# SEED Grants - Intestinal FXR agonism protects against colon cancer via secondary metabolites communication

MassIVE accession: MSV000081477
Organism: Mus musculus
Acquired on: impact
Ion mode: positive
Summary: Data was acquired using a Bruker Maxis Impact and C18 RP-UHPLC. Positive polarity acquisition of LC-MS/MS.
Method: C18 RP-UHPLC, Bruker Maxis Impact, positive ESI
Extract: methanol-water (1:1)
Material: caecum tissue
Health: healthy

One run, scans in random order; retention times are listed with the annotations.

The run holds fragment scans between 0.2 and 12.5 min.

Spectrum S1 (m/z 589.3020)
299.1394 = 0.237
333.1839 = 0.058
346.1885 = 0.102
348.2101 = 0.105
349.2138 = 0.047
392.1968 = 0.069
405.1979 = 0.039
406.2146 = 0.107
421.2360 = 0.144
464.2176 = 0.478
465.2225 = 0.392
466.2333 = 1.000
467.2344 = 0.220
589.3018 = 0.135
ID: Ion C33H41N4O6+, likely [M+H]+ of C33H40N4O6; structure open. It comes off at 4.6 min.
Assigned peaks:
  589.3018 C33H41N4O6+ precursor
  466.2333 C26H32N3O5+
  464.2176 C26H30N3O5+
  421.2360 C27H33O4+
  392.1968 C23H26N3O3+
  346.1885 C19H26N2O4+•
  333.1839 C23H25O2+
Ranked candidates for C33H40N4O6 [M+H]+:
  CC=C1C(=CC2=NC(=Cc3[nH]c(CC4NC(=O)C(CC)=C4C)c(C)c3CCC(=O)O)C(CCC(=O)O)=C2C)NC(=O)C1C (in silico) 0.12
  something else 0.88

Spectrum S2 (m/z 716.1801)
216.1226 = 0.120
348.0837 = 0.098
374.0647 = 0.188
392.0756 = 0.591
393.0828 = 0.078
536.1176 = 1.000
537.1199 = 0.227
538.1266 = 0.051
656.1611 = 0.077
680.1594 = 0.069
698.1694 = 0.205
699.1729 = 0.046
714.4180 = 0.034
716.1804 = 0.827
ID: Ion C26H31FN7O16+; neutral C26H30FN7O16, RDBE 15; structure open. It comes off at 3.5 min.
Assigned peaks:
  716.1804 C26H31FN7O16+ precursor
  698.1694 C26H29FN7O15+ (H2O lost)
  680.1594 C26H27FN7O14+ (2 H2O lost)
  216.1226 C10H18NO4+

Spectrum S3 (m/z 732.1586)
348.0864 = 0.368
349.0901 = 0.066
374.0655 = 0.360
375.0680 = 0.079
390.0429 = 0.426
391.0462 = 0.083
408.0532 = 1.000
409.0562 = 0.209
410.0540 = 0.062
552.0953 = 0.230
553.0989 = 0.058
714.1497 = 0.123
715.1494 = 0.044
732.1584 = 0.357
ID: The ion is best explained as C27H33F3NO19+. It comes off at 3.6 min.
Assigned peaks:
  732.1584 C27H33F3NO19+ precursor
  714.1497 C27H31F3NO18+ (H2O lost)
  552.0953 C21H21F3NO13+
  410.0540 C11H15F3NO12+
  408.0532 C15H13F3NO9+
  390.0429 C15H11F3NO8+

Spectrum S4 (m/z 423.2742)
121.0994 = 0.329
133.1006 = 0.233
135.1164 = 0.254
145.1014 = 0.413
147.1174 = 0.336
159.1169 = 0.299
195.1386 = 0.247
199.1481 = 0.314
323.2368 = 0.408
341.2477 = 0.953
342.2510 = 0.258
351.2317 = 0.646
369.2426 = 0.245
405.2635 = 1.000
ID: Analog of 12-Ketolithocholic acid (CC(CCC(=O)O)C1CCC2C3CCC4CC(O)CCC4(C)C3CC(=O)C12C); mass difference +31.9898, +O2. That gives C24H38O6 ([M+H]+). The formula is firmer than the structure. It comes off at 5.1 min.
Assigned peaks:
  405.2635 C24H37O5+ (H2O lost)
  369.2426 C24H33O3+ (3 H2O lost)
  351.2317 C24H31O2+ (H8O4 lost)
  341.2477 C23H33O2+ (CH6O4 lost)
  199.1481 C15H19+
  159.1169 C12H15+
  147.1174 C11H15+
  145.1014 C11H13+
  135.1164 C10H15+
  133.1006 C10H13+

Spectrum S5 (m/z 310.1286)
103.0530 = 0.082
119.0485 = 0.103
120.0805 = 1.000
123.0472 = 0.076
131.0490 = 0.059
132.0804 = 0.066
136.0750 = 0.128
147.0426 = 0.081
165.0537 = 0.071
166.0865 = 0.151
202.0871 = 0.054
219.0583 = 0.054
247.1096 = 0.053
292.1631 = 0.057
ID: Composition C15H20NO6+; not identified further. It comes off at 0.5 min.
Assigned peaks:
  166.0865 C9H12NO2+
  165.0537 C9H9O3+
  136.0750 C8H10NO+
  132.0804 C9H10N+
  131.0490 C9H7O+
  120.0805 C8H10N+
  119.0485 C8H7O+

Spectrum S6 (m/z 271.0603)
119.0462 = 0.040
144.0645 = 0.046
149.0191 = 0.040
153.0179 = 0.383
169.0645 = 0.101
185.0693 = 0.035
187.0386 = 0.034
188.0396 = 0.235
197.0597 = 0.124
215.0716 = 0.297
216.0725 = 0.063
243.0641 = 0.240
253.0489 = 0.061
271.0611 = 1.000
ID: Composition C15H11O5+; not identified further. It comes off at 4.4 min.
Assigned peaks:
  271.0611 C15H11O5+ precursor
  253.0489 C15H9O4+ (H2O lost)
  243.0641 C14H11O4+ (CO lost)
  197.0597 C13H9O2+ (C2H2O3 lost)
  187.0386 C11H7O3+ (C4H4O2 lost)
  169.0645 C12H9O+
  153.0179 C7H5O4+

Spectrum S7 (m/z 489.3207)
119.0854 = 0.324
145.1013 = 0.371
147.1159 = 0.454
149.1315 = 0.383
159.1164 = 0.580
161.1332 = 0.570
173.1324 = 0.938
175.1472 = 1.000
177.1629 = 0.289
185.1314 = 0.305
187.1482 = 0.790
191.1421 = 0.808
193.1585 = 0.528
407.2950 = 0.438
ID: Ion C29H45O6+, likely [M+H]+ of C29H44O6; structure open. It comes off at 5.0 min.
Assigned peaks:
  193.1585 C13H21O+
  191.1421 C13H19O+
  187.1482 C14H19+
  185.1314 C14H17+
  177.1629 C13H21+
  175.1472 C13H19+
  173.1324 C13H17+
  159.1164 C12H15+
  149.1315 C11H17+
  147.1159 C11H15+
  145.1013 C11H13+
  119.0854 C9H11+
Ranked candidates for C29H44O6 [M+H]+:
  CC1(C)CCC2(C(=O)O)CCC3=C(CCC4C3(C)CCC3C4(C)CC(O)C(O)C3(C)C(=O)O)C2C1 0.15
  something else 0.85

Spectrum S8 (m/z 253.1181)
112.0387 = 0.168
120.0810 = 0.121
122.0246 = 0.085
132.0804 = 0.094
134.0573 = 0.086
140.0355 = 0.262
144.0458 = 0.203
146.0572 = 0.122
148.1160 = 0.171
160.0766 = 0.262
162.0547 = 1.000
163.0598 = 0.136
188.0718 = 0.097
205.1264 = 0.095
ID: Composition C12H17N2O4+; not identified further. It comes off at 0.7 min.
Assigned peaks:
  162.0547 C9H8NO2+ (C3H9NO2 lost)
  132.0804 C9H10N+
  120.0810 C8H10N+
  112.0387 C5H6NO2+

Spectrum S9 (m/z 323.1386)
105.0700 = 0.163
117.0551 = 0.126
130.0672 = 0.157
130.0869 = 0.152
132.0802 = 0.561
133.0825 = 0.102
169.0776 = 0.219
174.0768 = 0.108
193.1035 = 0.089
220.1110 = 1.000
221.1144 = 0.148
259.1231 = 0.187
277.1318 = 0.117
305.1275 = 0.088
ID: Ion C19H19N2O3+, likely [M+H]+ of C19H18N2O3; structure open. It comes off at 3.7 min.
Assigned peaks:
  305.1275 C19H17N2O2+ (H2O lost)
  259.1231 C18H15N2+ (CH2O2 + H2O lost)
  220.1110 C16H14N+
  132.0802 C9H10N+
  130.0869 C6H12NO2+
  117.0551 C5H9O3+
  105.0700 C8H9+
Ranked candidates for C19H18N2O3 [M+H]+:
  O=C(CNC(Cc1ccccc1)C(=O)O)c1c[nH]c2ccccc12 (in silico) 0.16
  something else 0.84

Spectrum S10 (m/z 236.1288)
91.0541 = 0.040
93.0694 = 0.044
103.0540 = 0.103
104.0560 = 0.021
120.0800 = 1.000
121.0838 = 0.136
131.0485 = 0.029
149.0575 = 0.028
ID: Neutral formula C13H17NO3 ([M+H]+); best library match Phe-C4:0, SMILES N(C(=O)CCC)C(Cc1ccccc1)C(=O)O. It comes off at 3.8 min.
Assigned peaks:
  131.0485 C9H7O+
  120.0800 C8H10N+ phenylalanine immonium
  103.0540 C8H7+
  93.0694 C7H9+ (piece *Cc1ccccc1)
  91.0541 C7H7+ benzyl/tropylium

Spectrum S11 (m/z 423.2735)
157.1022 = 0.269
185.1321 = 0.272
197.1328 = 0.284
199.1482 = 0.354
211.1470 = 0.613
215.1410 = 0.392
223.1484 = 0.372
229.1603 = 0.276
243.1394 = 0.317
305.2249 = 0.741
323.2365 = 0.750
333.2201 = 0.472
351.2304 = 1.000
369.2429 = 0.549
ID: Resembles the [M+H]+ spectrum of 3a-7,12-diketo-cholanic-acid (CC(CCC(=O)O)C1CCC2C3C(=O)CC4CC(O)CCC4(C)C3CC(=O)C12C, m/z 405.2636); the precursor differs by +H2O. Ion formula C24H39O6+. The formula is firmer than the structure. It comes off at 4.1 min.
Assigned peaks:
  323.2365 C23H31O+
  305.2249 C23H29+
  223.1484 C17H19+
  211.1470 C16H19+
  199.1482 C15H19+
  197.1328 C15H17+
  185.1321 C14H17+
